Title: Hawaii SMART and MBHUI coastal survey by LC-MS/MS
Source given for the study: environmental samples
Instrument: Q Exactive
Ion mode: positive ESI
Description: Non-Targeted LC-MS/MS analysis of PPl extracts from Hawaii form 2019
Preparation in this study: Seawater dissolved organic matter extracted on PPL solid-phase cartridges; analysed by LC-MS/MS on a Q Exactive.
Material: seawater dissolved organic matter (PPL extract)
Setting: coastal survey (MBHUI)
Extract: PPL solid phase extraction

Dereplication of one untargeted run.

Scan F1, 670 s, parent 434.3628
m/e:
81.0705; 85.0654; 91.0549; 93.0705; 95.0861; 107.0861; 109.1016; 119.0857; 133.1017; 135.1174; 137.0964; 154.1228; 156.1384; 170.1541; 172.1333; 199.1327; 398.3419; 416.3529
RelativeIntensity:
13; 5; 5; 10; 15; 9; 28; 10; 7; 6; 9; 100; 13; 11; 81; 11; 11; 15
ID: Level 3: related to FA 18:2 amide of gamma-aminobutyric acid, with +C5H8 (+68.0626 Da). (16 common, 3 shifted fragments) Likely C27H47NO3, observed as [M+H]+. Treat the relationship as a lead only.

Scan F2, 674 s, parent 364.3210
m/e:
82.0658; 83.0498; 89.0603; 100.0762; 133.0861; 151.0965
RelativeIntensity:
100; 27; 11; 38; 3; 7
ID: The ion is C23H42NO2+.

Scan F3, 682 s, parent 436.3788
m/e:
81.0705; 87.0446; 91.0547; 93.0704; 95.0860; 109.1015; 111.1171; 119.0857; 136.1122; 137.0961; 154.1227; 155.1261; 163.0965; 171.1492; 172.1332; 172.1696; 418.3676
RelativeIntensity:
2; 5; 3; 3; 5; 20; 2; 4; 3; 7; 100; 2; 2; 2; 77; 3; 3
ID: Ion C27H50NO3+, likely [M+H]+ of C27H49NO3; structure open.

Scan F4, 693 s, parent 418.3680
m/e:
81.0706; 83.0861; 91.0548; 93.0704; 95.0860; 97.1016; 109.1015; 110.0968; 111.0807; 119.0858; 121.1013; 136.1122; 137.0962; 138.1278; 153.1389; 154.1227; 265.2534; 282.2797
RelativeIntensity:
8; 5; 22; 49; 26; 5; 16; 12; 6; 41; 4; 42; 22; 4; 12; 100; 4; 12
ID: Fragments: 154.1227 C9H16NO+, 136.1122 C9H14N+, 93.0704 C7H9+. Best ion formula, uncertain: C27H48NO2+.

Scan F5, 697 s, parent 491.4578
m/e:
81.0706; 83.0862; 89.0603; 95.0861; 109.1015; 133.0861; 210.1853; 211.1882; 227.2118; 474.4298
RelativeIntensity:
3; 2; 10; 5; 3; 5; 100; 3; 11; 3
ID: Assigned ions: 227.2118 C13H27N2O+, 210.1853 C13H24NO+, 95.0861 C7H11+. The ion is C31H59N2O2+.

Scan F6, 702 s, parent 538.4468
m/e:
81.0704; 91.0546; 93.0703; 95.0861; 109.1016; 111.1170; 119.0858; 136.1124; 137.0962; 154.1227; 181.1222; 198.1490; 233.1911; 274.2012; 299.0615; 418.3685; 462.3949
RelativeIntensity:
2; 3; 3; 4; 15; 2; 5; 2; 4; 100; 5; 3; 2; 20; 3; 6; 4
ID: Ion C32H60NO5+, likely [M+H]+ of C32H59NO5; structure open.
Possible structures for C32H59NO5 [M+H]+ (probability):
CCCCCCCCC=CCCCCCCCC(=O)NCC1(CC(=O)OCCOCCOC)CCCCC1 (in silico), p=16%
not listed, p=84%

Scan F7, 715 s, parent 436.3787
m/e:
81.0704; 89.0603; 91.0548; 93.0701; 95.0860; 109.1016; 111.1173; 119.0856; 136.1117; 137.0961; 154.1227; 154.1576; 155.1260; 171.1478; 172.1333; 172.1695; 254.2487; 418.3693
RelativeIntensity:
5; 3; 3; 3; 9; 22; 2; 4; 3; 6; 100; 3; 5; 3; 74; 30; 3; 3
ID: Ion C27H50NO3+, likely [M+H]+ of C27H49NO3; structure open.

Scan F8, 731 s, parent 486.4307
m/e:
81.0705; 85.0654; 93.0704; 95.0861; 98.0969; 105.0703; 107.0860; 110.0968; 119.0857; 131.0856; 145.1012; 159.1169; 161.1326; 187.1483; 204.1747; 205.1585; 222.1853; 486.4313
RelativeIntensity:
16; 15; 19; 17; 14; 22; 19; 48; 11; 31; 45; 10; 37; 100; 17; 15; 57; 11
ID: The ion is C32H56NO2+.

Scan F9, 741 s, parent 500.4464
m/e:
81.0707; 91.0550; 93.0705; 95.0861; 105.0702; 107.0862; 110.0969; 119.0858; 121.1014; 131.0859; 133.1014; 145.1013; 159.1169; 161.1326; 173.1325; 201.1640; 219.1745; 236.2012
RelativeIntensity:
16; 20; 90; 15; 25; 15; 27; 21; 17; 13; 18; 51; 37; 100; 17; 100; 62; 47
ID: Assigned ions: 201.1640 C15H21+, 161.1326 C12H17+. The ion is C33H58NO2+.

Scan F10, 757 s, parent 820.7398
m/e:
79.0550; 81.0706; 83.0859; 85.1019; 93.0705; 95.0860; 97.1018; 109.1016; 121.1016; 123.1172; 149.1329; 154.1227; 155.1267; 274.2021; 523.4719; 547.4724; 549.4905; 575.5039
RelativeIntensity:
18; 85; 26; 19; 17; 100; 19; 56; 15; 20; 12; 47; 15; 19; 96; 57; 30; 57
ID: The ion is C51H98NO6+.

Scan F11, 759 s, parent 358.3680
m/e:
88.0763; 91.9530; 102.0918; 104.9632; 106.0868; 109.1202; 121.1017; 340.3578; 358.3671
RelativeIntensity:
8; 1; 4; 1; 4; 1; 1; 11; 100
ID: The ion is C22H48NO2+.

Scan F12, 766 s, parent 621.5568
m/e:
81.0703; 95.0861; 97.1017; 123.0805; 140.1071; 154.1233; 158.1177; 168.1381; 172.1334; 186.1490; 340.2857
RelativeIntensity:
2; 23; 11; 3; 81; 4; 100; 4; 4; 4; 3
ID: The ion is best explained as C38H73N2O4+.

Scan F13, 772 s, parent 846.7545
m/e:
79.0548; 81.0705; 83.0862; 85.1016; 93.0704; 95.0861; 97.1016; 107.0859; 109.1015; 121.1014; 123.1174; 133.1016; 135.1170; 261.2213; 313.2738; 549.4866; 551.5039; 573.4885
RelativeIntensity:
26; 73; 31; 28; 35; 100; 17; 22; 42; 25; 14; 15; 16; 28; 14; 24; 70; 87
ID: [M+NH4]+ of TG 50:3, C53H96O6 (rule-based lipid annotation).
